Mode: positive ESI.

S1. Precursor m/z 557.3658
[84.0450,3]
[84.0814,5] C5H10N+
[86.0970,100] C5H12N+
[101.0714,2]
[116.0709,2]
[120.0810,7] C8H10N+
[129.1024,6] C6H13N2O+
[136.0757,6] C8H10NO+
[143.1179,6] C7H15N2O+
[157.1336,8] C8H17N2O+
[161.0921,3]
[171.1128,7] C8H15N2O2+
[185.1285,14] C9H17N2O2+
[197.1287,3]
[199.1805,5] C11H23N2O+
[201.1233,2]
[227.1751,3]
[239.1754,6] C13H23N2O2+
[242.1498,5] C11H20N3O3+
[274.1760,4] C12H24N3O4+
[284.1968,20] C14H26N3O3+
[298.2122,2]
[327.2396,3]
[355.2340,11] C17H31N4O4+
[369.2863,5] C19H37N4O3+ (C7H12N2O4 lost)
[397.2813,3]
[440.3249,3]
[468.3182,3]
Call: Likely formula C26H48N6O7 ([M+H]+, ion C26H49N6O7+). Confidence 0.94. Eluted at 283 s.

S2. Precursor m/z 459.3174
[84.0450,4]
[84.0814,4] C5H10N+
[86.0970,100] C5H12N+
[101.0714,10] C4H9N2O+
[120.0811,5] C8H10N+
[129.1024,3]
[132.1020,5] C6H14NO2+
[142.1227,6] C8H16NO+
[143.1180,4] C7H15N2O+
[169.1337,2]
[187.1442,82] C9H19N2O2+
[197.1286,6] C10H17N2O2+
[199.1805,6] C11H23N2O+
[215.1391,41] C10H19N2O3+
[227.1752,3]
[233.1494,4]
[245.1860,40] C12H25N2O3+
[310.2126,4]
[328.2232,7] C16H30N3O4+ (C6H13NO2 lost)
Call: Likely formula C22H42N4O6 ([M+H]+, ion C22H43N4O6+). Confidence 1.00. Eluted at 310 s.

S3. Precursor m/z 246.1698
[79.0547,3]
[81.0704,13] C6H9+ (C6H15NO4 lost)
[85.0652,3]
[107.0858,7] C8H11+ (C4H13NO4 lost)
[109.0650,94] C7H9O+ (C5H15NO3 lost)
[111.0442,7] C6H7O2+ (C6H17NO2 lost)
[123.0805,18] C8H11O+ (C4H13NO3 lost)
[123.1168,10] C9H15+ (C3H9NO4 lost)
[125.0961,2]
[127.0753,4] C7H11O2+ (C5H13NO2 lost)
[135.0803,15] C9H11O+ (C3H13NO3 lost)
[141.0908,5] C8H13O2+ (C4H11NO2 lost)
[147.1165,2]
[151.0752,3]
[165.1272,7] C11H17O+ (CH7NO3 lost)
[169.0857,100] C9H13O3+ (C3H11NO lost)
[175.1115,8] C12H15O+ (H9NO3 lost)
[183.1377,7] C11H19O2+ (CH5NO2 lost)
[187.0962,4] C9H15O4+ (C3H9N lost)
[193.1221,25] C12H17O2+ (2 H2O + NH3 lost)
[211.1325,9] C12H19O3+ (H2O + NH3 lost)
[229.1068,13]
[229.1422,5]
Call: The ion is C12H24NO4+. Confidence 1.00. Eluted at 309 s.

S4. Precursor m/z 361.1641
[79.0550,6] C6H7+
[81.0705,8] C6H9+
[93.0703,6] C7H9+
[95.0496,7] C6H7O+
[95.0859,6] C7H11+
[105.0702,8] C8H9+
[107.0857,7] C8H11+
[109.0652,7] C7H9O+
[119.0859,8] C9H11+
[121.0650,6] C8H9O+
[123.0806,7] C8H11O+
[131.0858,7] C10H11+
[133.1014,6] C10H13+
[137.0960,6] C9H13O+
[145.1010,6] C11H13+
[147.0805,6] C10H11O+
[161.0961,6] C11H13O+
[173.0961,7] C12H13O+ (C8H12O5 lost)
[255.1380,6] C17H19O2+ (C3H6O4 lost)
[259.0963,6] C15H15O4+ (C5H10O2 lost)
[269.1541,7] C18H21O2+ (C2H4O4 lost)
[283.1335,6] C18H19O3+ (C2H6O3 lost)
[297.1487,12] C19H21O3+ (CH2O2 + H2O lost)
[315.1596,13] C19H23O4+ (CH2O2 lost)
[317.1725,6]
[325.1444,7] C20H21O4+ (2 H2O lost)
[343.1541,18] C20H23O5+ (H2O lost)
[361.1628,100] C20H25O6+ precursor
Call: The ion is best explained as C20H25O6+. Eluted at 367 s.

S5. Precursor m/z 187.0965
[79.0548,6] C6H7+ (C3H8O4 lost)
[81.0704,33] C6H9+ (C3H6O4 lost)
[99.0809,2]
[109.0651,76] C7H9O+ (C2H6O3 lost)
[127.0754,100] C7H11O2+ (C2H4O2 lost)
[145.0859,3]
Call: Likely formula C9H14O4 ([M+H]+, ion C9H15O4+). Confidence 0.95. Eluted at 315 s.

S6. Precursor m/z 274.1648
[85.0290,9] C4H5O2+ (C9H19NO3 lost)
[99.0445,12] C5H7O2+ (C8H17NO3 lost)
[101.0601,15] C5H9O2+ (C8H15NO3 lost)
[102.0553,33]
[109.0652,11] C7H9O+ (C6H15NO4 lost)
[111.0443,17] C6H7O2+ (C7H17NO3 lost)
[111.0807,25] C7H11O+ (C6H13NO4 lost)
[113.0600,44] C6H9O2+ (C7H15NO3 lost)
[116.0709,66]
[121.1013,8] C9H13+ (C4H11NO5 lost)
[133.1013,11] C10H13+ (C3H11NO5 lost)
[147.1167,9] C11H15+ (C2H9NO5 lost)
[151.1118,13] C10H15O+ (C3H9NO4 lost)
[161.0960,8] C11H13O+ (C2H11NO4 lost)
[162.0761,11] C6H12NO4+ (C7H12O lost)
[167.1066,11] C10H15O2+ (C3H9NO3 lost)
[169.1222,10] C10H17O2+ (C3H7NO3 lost)
[175.1118,17] C12H15O+ (CH9NO4 lost)
[179.1066,13] C11H15O2+ (C2H9NO3 lost)
[181.0859,17] C10H13O3+ (C3H11NO2 lost)
[193.1223,52] C12H17O2+ (CH7NO3 lost)
[203.1069,13] C13H15O2+ (H9NO3 lost)
[211.1328,27] C12H19O3+ (CH5NO2 lost)
[214.1800,100]
[221.1171,53] C13H17O3+ (2 H2O + NH3 lost)
[238.1799,22]
[239.1277,76] C13H19O4+ (H2O + NH3 lost)
[257.1383,39] C13H21O5+ (NH3 lost)
Call: The ion is C13H24NO5+. Confidence 0.94. Eluted at 308 s.

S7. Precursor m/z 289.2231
[81.0706,4]
[84.0450,17] C4H6NO+
[86.0969,6] C5H12N+
[93.0706,4]
[95.0861,4]
[97.0652,4] C6H9O+ (C7H20N4O2 lost)
[97.1016,4]
[99.0556,9] C4H7N2O+ (C9H22N2O2 lost)
[105.0704,4]
[107.0857,4]
[109.0650,5] C7H9O+ (C6H20N4O2 lost)
[110.0241,4] C5H4NO2+ (C8H25N3O lost)
[114.1279,15] C7H16N+ (C6H13N3O3 lost)
[116.0821,18] C4H10N3O+ (C9H19NO2 lost)
[119.0861,5] C9H11+ (C4H18N4O3 lost)
[120.0809,3]
[127.0504,21] C5H7N2O2+ (C8H22N2O lost)
[144.0768,100] C5H10N3O2+ (C8H19NO lost)
[146.1539,14] C8H20NO+ (C5H9N3O2 lost)
[175.1115,7]
[197.1647,6] C11H21N2O+ (C2H8N2O2 lost)
[223.1441,7]
[229.1909,4] C12H25N2O2+ (CH4N2O lost)
[245.1301,4]
[271.1018,4]
[272.1306,4]
[272.1966,33] C13H26N3O3+ (NH3 lost)
[289.2236,56] C13H29N4O3+ precursor
Call: Level 4: C13H28N4O3 | [M+H]+. Eluted at 307 s.

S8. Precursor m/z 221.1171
[85.0290,6]
[91.0547,3] C7H7+ (C6H10O3 lost)
[93.0704,3] C7H9+ (C6H8O3 lost)
[95.0860,3] C7H11+ (C6H6O3 lost)
[105.0702,4] C8H9+ (C5H8O3 lost)
[107.0495,2] C7H7O+ (C6H10O2 lost)
[107.0859,4] C8H11+ (C5H6O3 lost)
[109.0651,3] C7H9O+ (C6H8O2 lost)
[109.1015,4]
[119.0857,6] C9H11+ (C4H6O3 lost)
[121.1014,2] C9H13+ (C4H4O3 lost)
[123.0806,4] C8H11O+ (C5H6O2 lost)
[131.0857,2] C10H11+ (C3H6O3 lost)
[133.1013,6] C10H13+ (C3H4O3 lost)
[135.0805,7] C9H11O+ (C4H6O2 lost)
[137.0598,2] C8H9O2+ (C5H8O lost)
[137.0963,7] C9H13O+ (C4H4O2 lost)
[147.0805,4] C10H11O+ (C3H6O2 lost)
[147.1168,2] C11H15+ (C2H2O3 lost)
[157.1012,3] C12H13+ (CH2O2 + H2O lost)
[161.0960,12] C11H13O+ (C2H4O2 lost)
[163.0753,10] C10H11O2+ (C3H6O lost)
[163.1115,4] C11H15O+ (C2H2O2 lost)
[165.0909,2]
[175.1117,9] C12H15O+ (CH2O2 lost)
[179.1062,10] C11H15O2+ (C2H2O lost)
[203.1065,9] C13H15O2+ (H2O lost)
[221.1169,100] C13H17O3+ precursor
Call: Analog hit: Eremofortin B | CC(C)=C1CC2(C)C(=CC1=O)C1OC1C(O)C2C | [M+H]+ | delta -28.0313 | -C2H4. That gives C13H16O3 ([M+H]+). Treat the relationship as a lead only. Eluted at 347 s.

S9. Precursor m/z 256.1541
[85.0290,20] C4H5O2+ (C9H17NO2 lost)
[95.0860,15] C7H11+ (C6H11NO4 lost)
[97.0653,11] C6H9O+ (C7H13NO3 lost)
[107.0859,14] C8H11+ (C5H11NO4 lost)
[109.0651,7] C7H9O+ (C6H13NO3 lost)
[109.1016,4] C8H13+ (C5H9NO4 lost)
[111.0443,17] C6H7O2+ (C7H15NO2 lost)
[111.0808,9] C7H11O+ (C6H11NO3 lost)
[113.0600,5] C6H9O2+ (C7H13NO2 lost)
[113.0964,4] C7H13O+ (C6H9NO3 lost)
[121.0650,7] C8H9O+ (C5H13NO3 lost)
[125.0962,33] C8H13O+ (C5H9NO3 lost)
[133.1012,5] C10H13+ (C3H9NO4 lost)
[137.0961,34] C9H13O+ (C4H9NO3 lost)
[139.0753,13] C8H11O2+ (C5H11NO2 lost)
[151.1118,4] C10H15O+ (C3H7NO3 lost)
[153.0909,9] C9H13O2+ (C4H9NO2 lost)
[155.1066,10] C9H15O2+ (C4H7NO2 lost)
[161.0961,14] C11H13O+ (C2H9NO3 lost)
[163.0753,13] C10H11O2+ (C3H11NO2 lost)
[175.1117,8] C12H15O+ (CH7NO3 lost)
[179.1066,25] C11H15O2+ (C2H7NO2 lost)
[181.0858,8] C10H13O3+ (C3H9NO lost)
[193.1223,12] C12H17O2+ (CH5NO2 lost)
[197.1172,17] C11H17O3+ (C2H5NO lost)
[203.1067,13] C13H15O2+ (2 H2O + NH3 lost)
[221.1171,50] C13H17O3+ (H2O + NH3 lost)
[239.1276,100] C13H19O4+ (NH3 lost)
Call: The ion is C13H22NO4+. Confidence 1.00. Eluted at 366 s.

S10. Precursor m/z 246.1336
[79.0547,2]
[81.0704,12] C6H9+ (C5H11NO5 lost)
[109.0650,90] C7H9O+ (C4H11NO4 lost)
[111.0442,7] C6H7O2+ (C5H13NO3 lost)
[123.0804,18] C8H11O+ (C3H9NO4 lost)
[123.1167,3]
[127.0753,4]
[135.0803,4]
[141.0908,5] C8H13O2+ (C3H7NO3 lost)
[151.0752,2]
[169.0856,100] C9H13O3+ (C2H7NO2 lost)
[175.1114,2]
[187.0961,4] C9H15O4+ (C2H5NO lost)
[193.1220,7]
[211.1324,3]
[229.1067,13] C11H17O5+ (NH3 lost)
Call: Likely formula C11H16O5 ([M+NH4]+, ion C11H20NO5+). Confidence 0.99. Eluted at 306 s.

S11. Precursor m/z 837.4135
[84.0448,13] C4H6NO+
[84.0813,11] C5H10N+
[86.0970,61] C5H12N+
[98.0603,7] C5H8NO+
[120.0810,100] C8H10N+
[129.1022,11] C6H13N2O+
[136.0757,12] C8H10NO+
[141.1022,45] C7H13N2O+
[169.0971,99] C8H13N2O2+
[183.1492,36] C10H19N2O+
[188.1431,7] C13H18N+
[191.1182,10] C11H15N2O+
[211.1439,54] C11H19N2O2+
[227.0663,11] C9H11N2O5+
[244.0922,14] C9H14N3O5+
[249.1234,15] C13H17N2O3+
[264.1713,7] C14H22N3O2+
[267.1490,26] C17H19N2O+
[277.1177,16] C14H17N2O4+
[282.1809,28] C14H24N3O3+
[285.1952,10]
[295.1427,8] C14H15N8+
[316.1654,43] C17H22N3O3+
[401.2547,19]
[429.2511,9]
[435.2414,9] C13H35N6O10+
[463.2302,8]
[837.4123,23] C41H57N8O11+ precursor
Call: Likely formula C41H56N8O11 ([M+H]+, ion C41H57N8O11+). Confidence 0.94. Eluted at 328 s.

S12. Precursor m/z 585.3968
[86.0970,100] C5H12N+
[87.0558,7] C3H7N2O+
[120.0809,3]
[129.1021,2]
[132.1019,2]
[141.1024,3]
[155.1178,7] C8H15N2O+
[183.1129,11] C9H15N2O2+
[199.1805,48] C11H23N2O+
[200.1393,50] C9H18N3O2+
[227.1753,29] C12H23N2O2+
[228.1342,34] C10H18N3O3+
[245.1862,4]
[267.2427,2]
[296.1965,4]
[324.1913,2]
[341.2182,50] C16H29N4O4+
[342.2030,3]
[359.2281,5] C16H31N4O5+
[369.2134,3]
[409.2814,2]
[426.3073,8] C21H40N5O4+ (C7H13NO3 lost)
[454.3023,9] C22H40N5O5+ (C6H13NO2 lost)
Call: Likely formula C28H52N6O7 ([M+H]+, ion C28H53N6O7+). Confidence 0.99. Eluted at 353 s.

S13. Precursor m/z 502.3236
[84.0450,4]
[84.0814,5] C5H10N+
[86.0970,100] C5H12N+
[104.1074,6] C5H14NO+
[114.1281,18] C7H16N+
[115.1315,6]
[120.0810,6] C8H10N+
[129.1024,35] C6H13N2O+
[132.1020,9] C6H14NO2+
[142.1226,5] C8H16NO+
[143.1178,4] C7H15N2O+
[152.1070,3]
[157.0973,15] C7H13N2O2+
[169.1336,4]
[173.1283,3]
[187.1441,17] C9H19N2O2+
[197.1286,6] C10H17N2O2+
[201.1235,4] C9H17N2O3+
[215.1391,27] C10H19N2O3+
[225.1596,7] C12H21N2O2+
[233.1496,28] C10H21N2O4+
[243.1340,4] C11H19N2O4+
[270.1811,15] C13H24N3O3+
[328.2232,9] C16H30N3O4+ (C7H14N2O3 lost)
[346.2336,5] C16H32N3O5+ (C7H12N2O2 lost)
[353.2187,4] C17H29N4O4+ (C6H15NO3 lost)
[371.2284,12] C17H31N4O5+ (C6H13NO2 lost)
[484.3135,8] C23H42N5O6+ (H2O lost)
Call: Likely formula C23H43N5O7 ([M+H]+, ion C23H44N5O7+). Likely class: Carboxylic acids and derivatives. Confidence 0.92. Eluted at 304 s.

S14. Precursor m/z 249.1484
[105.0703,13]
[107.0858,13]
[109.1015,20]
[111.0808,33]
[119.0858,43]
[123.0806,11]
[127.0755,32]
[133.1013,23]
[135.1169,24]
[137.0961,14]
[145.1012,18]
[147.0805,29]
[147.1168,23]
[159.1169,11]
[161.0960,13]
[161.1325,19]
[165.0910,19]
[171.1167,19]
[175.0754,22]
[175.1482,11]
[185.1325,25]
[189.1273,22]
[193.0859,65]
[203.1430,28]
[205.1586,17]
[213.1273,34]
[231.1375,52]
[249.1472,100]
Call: Not annotated. Eluted at 284 s.

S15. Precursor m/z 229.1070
[79.0548,5] C6H7+ (C5H10O5 lost)
[81.0704,22] C6H9+ (C5H8O5 lost)
[109.0651,100] C7H9O+ (C4H8O4 lost)
[111.0443,10] C6H7O2+ (C5H10O3 lost)
[123.0806,24] C8H11O+ (C3H6O4 lost)
[127.0754,5] C7H11O2+ (C4H6O3 lost)
[141.0910,5] C8H13O2+ (C3H4O3 lost)
[151.0753,2]
[169.0858,45] C9H13O3+ (C2H4O2 lost)
Call: Likely formula C11H16O5 ([M+H]+, ion C11H17O5+). Confidence 0.96. Eluted at 302 s.

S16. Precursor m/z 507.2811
[84.0450,6] C4H6NO+
[84.0814,6] C5H10N+
[86.0970,100] C5H12N+
[102.0554,8] C4H8NO2+
[120.0810,44] C8H10N+
[129.1025,9] C6H13N2O+
[132.1020,5] C6H14NO2+
[136.0758,28] C8H10NO+
[143.1178,4] C7H15N2O+
[166.0863,15] C9H12NO2+
[183.1136,4] C9H15N2O2+
[185.1651,9] C10H21N2O+
[197.1286,5] C10H17N2O2+
[199.1806,11] C11H23N2O+
[201.1235,24] C9H17N2O3+
[213.1602,5] C11H21N2O2+
[215.1392,9] C10H19N2O3+
[229.1183,34] C10H17N2O4+
[231.1705,4] C11H23N2O3+
[233.1644,4] C14H21N2O+
[235.1444,4]
[243.1338,7] C11H19N2O4+
[249.1232,5] C13H17N2O3+
[249.1599,6] C14H21N2O2+
[277.1191,7] C14H17N2O4+
[279.1702,17] C15H23N2O3+
[295.1653,8] C15H23N2O4+
[342.2004,4]
Call: Likely formula C25H38N4O7 ([M+H]+, ion C25H39N4O7+). Confidence 0.97. Eluted at 314 s.

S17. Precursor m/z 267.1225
[95.0495,7] C6H7O+ (C8H12O4 lost)
[107.0858,6] C8H11+ (C6H8O5 lost)
[109.0650,5] C7H9O+ (C7H10O4 lost)
[119.0857,7] C9H11+ (C5H8O5 lost)
[121.1014,5] C9H13+ (C5H6O5 lost)
[123.0806,7] C8H11O+ (C6H8O4 lost)
[125.0962,5] C8H13O+ (C6H6O4 lost)
[133.1011,6] C10H13+ (C4H6O5 lost)
[137.0597,5] C8H9O2+ (C6H10O3 lost)
[147.0804,4] C10H11O+ (C4H8O4 lost)
[149.0961,4] C10H13O+ (C4H6O4 lost)
[161.0960,8] C11H13O+ (C3H6O4 lost)
[165.0546,12] C9H9O3+ (C5H10O2 lost)
[165.0910,9] C10H13O2+ (C4H6O3 lost)
[175.1117,5] C12H15O+ (C2H4O4 lost)
[189.0909,10] C12H13O2+ (C2H6O3 lost)
[189.1270,5] C13H17O+ (CH2O4 lost)
[193.0495,14] C10H9O4+ (C4H10O lost)
[203.1066,11] C13H15O2+ (CH2O2 + H2O lost)
[203.1430,4]
[207.1014,14] C12H15O3+ (C2H4O2 lost)
[221.1170,17] C13H17O3+ (CH2O2 lost)
[225.1118,9] C12H17O4+ (C2H2O lost)
[231.1014,15] C14H15O3+ (2 H2O lost)
[231.1371,7]
[249.1119,100] C14H17O4+ (H2O lost)
[249.1481,9]
[267.1223,41] C14H19O5+ precursor
Call: Likely formula C14H18O5 ([M+H]+, ion C14H19O5+). Confidence 0.89. Eluted at 357 s.

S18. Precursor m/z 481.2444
[84.0450,4] C4H6NO+
[84.0814,6] C5H10N+
[86.0970,27] C5H12N+
[91.0547,3]
[93.0703,3]
[104.0532,12]
[105.0701,2]
[110.0716,2]
[116.0706,3]
[120.0810,100] C8H10N+
[129.1023,7] C6H13N2O+
[132.1020,3]
[136.0757,4] C8H10NO+
[141.1022,61] C7H13N2O+
[157.1333,3]
[166.0862,14] C9H12NO2+
[169.0972,73] C8H13N2O2+
[185.1289,4] C9H17N2O2+
[188.0706,3]
[191.1181,14] C11H15N2O+
[217.1359,5]
[219.1134,10] C12H15N2O2+
[225.0887,2]
[261.1082,3]
[297.1260,4]
[313.1545,29] C18H21N2O3+ (C8H12N2O2 lost)
[316.1658,17] C17H22N3O3+ (C9H11NO2 lost)
[334.1773,2]
Call: Likely formula C26H32N4O5 ([M+H]+, ion C26H33N4O5+). Likely class: Polypeptides. Confidence 0.99. Eluted at 320 s.
Possible structures for C26H32N4O5 [M+H]+ (probability): CC(NC(=O)C1CCCN1)C(=O)NC(Cc1ccccc1)C(=O)NC(Cc1ccccc1)C(=O)O (in silico) 22% | something else 78%

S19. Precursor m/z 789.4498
[84.0450,10] C4H6NO+
[84.0811,9] C5H10N+
[86.0970,100] C5H12N+
[120.0810,87] C8H10N+
[129.1025,11] C6H13N2O+
[136.0759,9] C8H10NO+
[143.1179,26] C7H15N2O+
[157.0972,22] C7H13N2O2+
[167.0815,56] C8H11N2O2+
[171.1126,21] C8H15N2O2+
[173.1282,12] C8H17N2O2+
[185.0922,50] C8H13N2O3+
[185.1645,10] C10H21N2O+
[201.1234,9] C9H17N2O3+
[213.0865,10] C9H13N2O4+
[217.1348,10]
[245.1300,10]
[270.1812,9] C13H24N3O3+
[280.1656,50] C14H22N3O3+
[298.1765,34] C14H24N3O4+
[314.1495,16] C17H20N3O3+
[318.1797,8]
[332.1607,9] C17H22N3O4+
[369.2531,10] C23H33N2O2+
[397.2454,16]
[472.2762,45] C21H38N5O7+
[597.3389,12]
[619.3475,11]
Call: Likely formula C38H60N8O10 ([M+H]+, ion C38H61N8O10+). Likely class: Polypeptides. Confidence 0.91. Eluted at 331 s.

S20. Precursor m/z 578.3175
[84.0450,8] C4H6NO+
[84.0814,10] C5H10N+
[86.0970,100] C5H12N+
[102.0554,7] C4H8NO2+
[116.0708,5] C5H10NO2+
[120.0810,56] C8H10N+
[129.1024,13] C6H13N2O+
[132.1020,4] C6H14NO2+
[136.0757,10] C8H10NO+
[143.1178,5] C7H15N2O+
[157.1337,5] C8H17N2O+
[166.0862,4]
[171.1129,5] C8H15N2O2+
[185.1649,4]
[187.1078,4]
[189.1236,5] C8H17N2O3+
[197.1284,17] C10H17N2O2+
[199.1807,4] C11H23N2O+
[201.1232,4]
[215.1390,11] C10H19N2O3+
[225.1233,12] C11H17N2O3+
[233.1648,44] C14H21N2O+
[243.1337,7] C11H19N2O4+
[249.1232,8] C13H17N2O3+
[261.1598,31] C15H21N2O2+
[277.1185,11] C14H17N2O4+
[300.1551,8] C13H22N3O5+
[390.2020,19] C20H28N3O5+ (C8H16N2O3 lost)
Call: Likely formula C28H43N5O8 ([M+H]+, ion C28H44N5O8+). Likely class: Polypeptides. Confidence 0.98. Eluted at 306 s.

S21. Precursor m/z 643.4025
[84.0813,5] C5H10N+
[86.0970,100] C5H12N+
[104.1074,5] C5H14NO+
[120.0810,6] C8H10N+
[129.1025,5] C6H13N2O+
[132.1020,4]
[157.1336,83] C8H17N2O+
[183.1128,4]
[185.1286,63] C9H17N2O2+
[185.1641,10]
[187.1078,5] C8H15N2O3+
[196.1331,6] C11H18NO2+
[201.1233,34] C9H17N2O3+
[213.1599,8] C11H21N2O2+
[215.1029,12] C9H15N2O4+
[225.1963,12] C13H25N2O+
[229.1183,26] C10H17N2O4+
[239.1752,6] C13H23N2O2+
[245.1859,11] C12H25N2O3+
[253.1909,9] C14H25N2O2+
[284.1964,8] C14H26N3O3+
[300.1555,22] C13H22N3O5+
[328.1868,18] C15H26N3O5+
[399.2237,25] C18H31N4O6+
[413.2390,17] C19H33N4O6+
[467.2860,4] C23H39N4O6+ (C7H16N2O3 lost)
[484.3134,8] C23H42N5O6+ (C7H13NO3 lost)
[512.3083,13] C24H42N5O7+ (C6H13NO2 lost)
Call: Likely formula C30H54N6O9 ([M+H]+, ion C30H55N6O9+). Likely class: Carboxylic acids and derivatives. Confidence 0.99. Eluted at 363 s.

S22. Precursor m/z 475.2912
[84.0814,5] C5H10N+
[86.0970,40] C5H12N+
[95.0496,3]
[98.0604,8] C5H8NO+
[104.0532,5]
[116.0707,4] C5H10NO2+
[120.0810,100] C8H10N+
[126.0551,4] C6H8NO2+
[129.1022,4]
[132.1020,6] C6H14NO2+
[169.1336,55] C9H17N2O+
[183.1490,6] C10H19N2O+
[185.1649,6] C10H21N2O+
[197.1285,50] C10H17N2O2+
[203.1214,7]
[211.1438,4]
[213.1598,4] C11H21N2O2+
[217.1337,84] C13H17N2O+
[229.1547,6] C11H21N2O3+
[231.1174,5] C18H15+
[245.1290,52] C14H17N2O2+
[245.1839,4]
[263.1395,16] C14H19N2O3+
[279.1702,39] C15H23N2O3+ (C10H16N2O2 lost)
[344.1972,14] C19H26N3O3+ (C6H13NO2 lost)
[362.2068,4] C19H28N3O4+ (C6H11NO lost)
[376.2231,53] C20H30N3O4+ (C5H9NO lost)
[475.2940,44] C25H39N4O5+ precursor
Call: Likely formula C25H38N4O5 ([M+H]+, ion C25H39N4O5+). Likely class: Polypeptides. Confidence 0.99. Eluted at 328 s.

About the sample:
Source given for the study: environmental samples
Mass spectrometer: Q Exactive
Preparation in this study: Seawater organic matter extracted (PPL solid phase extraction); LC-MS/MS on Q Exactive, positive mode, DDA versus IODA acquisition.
This injection: material: seawater dissolved organic matter; method: DDA acquisition, positive mode
Data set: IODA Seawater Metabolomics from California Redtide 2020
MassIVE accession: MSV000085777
